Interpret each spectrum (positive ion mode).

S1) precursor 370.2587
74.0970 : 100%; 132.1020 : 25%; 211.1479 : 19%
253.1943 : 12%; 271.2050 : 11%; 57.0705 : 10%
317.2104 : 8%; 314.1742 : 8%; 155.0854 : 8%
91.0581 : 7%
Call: Ion formula C20H36NO5+; adduct and structure open. Estimated probability 1.00. Retention 258 s.
Assigned peaks: 155.0854 C12H11+; 57.0705 C4H9+

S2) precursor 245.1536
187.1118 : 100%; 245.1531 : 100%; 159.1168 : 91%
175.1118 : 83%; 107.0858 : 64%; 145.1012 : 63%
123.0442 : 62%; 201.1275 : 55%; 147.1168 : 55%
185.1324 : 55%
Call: Ion formula C16H21O2+; adduct and structure open. Estimated probability 1.00. Retention 268 s.
Assigned peaks: 245.1531 precursor; 201.1275 C14H17O+; 187.1118 C13H15O+; 185.1324 C14H17+; 175.1118 C12H15O+; 123.0442 C7H7O2+; 107.0858 C8H11+

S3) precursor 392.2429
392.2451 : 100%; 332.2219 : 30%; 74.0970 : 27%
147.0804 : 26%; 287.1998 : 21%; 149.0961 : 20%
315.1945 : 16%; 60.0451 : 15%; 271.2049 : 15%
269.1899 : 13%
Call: Ion formula C22H34NO5+; adduct and structure open. Estimated probability 0.99. Retention 268 s.
Assigned peaks: 392.2451 precursor; 332.2219 C20H30NO3+; 269.1899 C19H25O+; 149.0961 C10H13O+; 147.0804 C10H11O+; 74.0970 C4H12N+; 60.0451 C2H6NO+

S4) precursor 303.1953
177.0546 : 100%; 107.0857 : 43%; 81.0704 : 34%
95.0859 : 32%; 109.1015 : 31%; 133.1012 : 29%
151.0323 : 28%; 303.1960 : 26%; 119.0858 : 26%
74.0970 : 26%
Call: Ion formula C19H27O3+; adduct and structure open. Estimated probability 1.00. Retention 272 s.
Assigned peaks: 303.1960 precursor; 177.0546 C10H9O3+; 119.0858 C9H11+; 109.1015 C8H13+; 107.0857 C8H11+; 95.0859 C7H11+; 81.0704 C6H9+

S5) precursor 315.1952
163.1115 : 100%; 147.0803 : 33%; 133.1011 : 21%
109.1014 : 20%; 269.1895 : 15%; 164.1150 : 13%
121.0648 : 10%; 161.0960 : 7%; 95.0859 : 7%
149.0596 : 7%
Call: Ion formula C20H27O3+; adduct and structure open. Estimated probability 1.00. Retention 277 s.
Assigned peaks: 269.1895 C19H25O+; 163.1115 C11H15O+; 161.0960 C11H13O+; 149.0596 C9H9O2+; 147.0803 C10H11O+; 121.0648 C8H9O+; 109.1014 C8H13+; 95.0859 C7H11+

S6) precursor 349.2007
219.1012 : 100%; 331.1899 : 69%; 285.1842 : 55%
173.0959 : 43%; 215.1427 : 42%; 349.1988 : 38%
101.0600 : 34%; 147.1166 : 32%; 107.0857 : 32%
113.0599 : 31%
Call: C20H29O5+; most likely C20H28O5 as [M+H]+. No structure assigned. Estimated probability 0.91. Retention 283 s.
Assigned peaks: 349.1988 precursor; 331.1899 C20H27O4+; 219.1012 C13H15O3+; 215.1427 C15H19O+; 173.0959 C12H13O+; 113.0599 C6H9O2+; 107.0857 C8H11+; 101.0600 C5H9O2+

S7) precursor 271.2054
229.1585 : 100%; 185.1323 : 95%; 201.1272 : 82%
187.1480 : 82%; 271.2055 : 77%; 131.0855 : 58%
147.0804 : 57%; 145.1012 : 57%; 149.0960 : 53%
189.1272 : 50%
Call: Ion formula C19H27O+; adduct and structure open. Estimated probability 1.00. Retention 285 s.
Assigned peaks: 271.2055 precursor; 229.1585 C16H21O+; 201.1272 C14H17O+; 189.1272 C13H17O+; 187.1480 C14H19+; 185.1323 C14H17+; 149.0960 C10H13O+; 147.0804 C10H11O+

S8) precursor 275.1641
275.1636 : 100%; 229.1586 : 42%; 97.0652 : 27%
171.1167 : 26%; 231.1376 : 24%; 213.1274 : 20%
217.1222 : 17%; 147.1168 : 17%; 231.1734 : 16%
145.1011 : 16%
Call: Ion formula C17H23O3+; adduct and structure open. Estimated probability 1.00. Retention 287 s.
Assigned peaks: 275.1636 precursor; 231.1376 C15H19O2+; 229.1586 C16H21O+; 217.1222 C14H17O2+; 213.1274 C15H17O+; 171.1167 C13H15+; 97.0652 C6H9O+

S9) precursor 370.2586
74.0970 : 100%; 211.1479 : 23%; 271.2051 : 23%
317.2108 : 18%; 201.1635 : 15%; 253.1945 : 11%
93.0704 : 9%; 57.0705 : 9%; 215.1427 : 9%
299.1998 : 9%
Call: Ion formula C20H36NO5+; adduct and structure open. Estimated probability 1.00. Retention 289 s.
Assigned peaks: 317.2108 C20H29O3+; 271.2051 C19H27O+; 253.1945 C19H25+; 201.1635 C15H21+; 93.0704 C7H9+; 57.0705 C4H9+

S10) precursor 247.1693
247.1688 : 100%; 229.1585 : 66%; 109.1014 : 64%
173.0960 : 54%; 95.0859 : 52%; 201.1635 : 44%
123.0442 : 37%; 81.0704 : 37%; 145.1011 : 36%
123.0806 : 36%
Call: Ion formula C16H23O2+; adduct and structure open. Estimated probability 1.00. Retention 294 s.
Assigned peaks: 247.1688 precursor; 229.1585 C16H21O+; 201.1635 C15H21+; 173.0960 C12H13O+; 123.0806 C8H11O+; 123.0442 C7H7O2+; 109.1014 C8H13+; 95.0859 C7H11+; 81.0704 C6H9+

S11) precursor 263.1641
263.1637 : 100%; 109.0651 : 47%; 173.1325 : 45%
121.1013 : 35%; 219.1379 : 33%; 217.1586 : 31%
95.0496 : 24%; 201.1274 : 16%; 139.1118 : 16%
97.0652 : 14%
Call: C16H23O3+; most likely C16H22O3 as [M+H]+. No structure assigned. Estimated probability 0.91. Retention 298 s.
Assigned peaks: 263.1637 precursor; 219.1379 C14H19O2+; 217.1586 C15H21O+; 201.1274 C14H17O+; 173.1325 C13H17+; 139.1118 C9H15O+; 109.0651 C7H9O+; 97.0652 C6H9O+; 95.0496 C6H7O+

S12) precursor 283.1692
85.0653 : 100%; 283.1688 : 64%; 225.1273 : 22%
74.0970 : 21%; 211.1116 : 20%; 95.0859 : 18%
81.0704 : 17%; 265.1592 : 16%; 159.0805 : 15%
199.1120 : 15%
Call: Ion formula C19H23O2+; adduct and structure open. Estimated probability 1.00. Retention 303 s.
Assigned peaks: 283.1688 precursor; 265.1592 C19H21O+; 225.1273 C16H17O+; 211.1116 C15H15O+; 199.1120 C14H15O+; 159.0805 C11H11O+; 95.0859 C7H11+; 85.0653 C5H9O+; 81.0704 C6H9+

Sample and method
Source given for the study: environmental samples
Mass spectrometer: Q Exactive HF
Preparation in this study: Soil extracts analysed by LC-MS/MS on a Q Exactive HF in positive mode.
Material: forest soil
Setting: forest
Method: positive mode LC-MS/MS, Q Exactive HF
Study: Tuebingen Forest Soil Meta-Metabolome
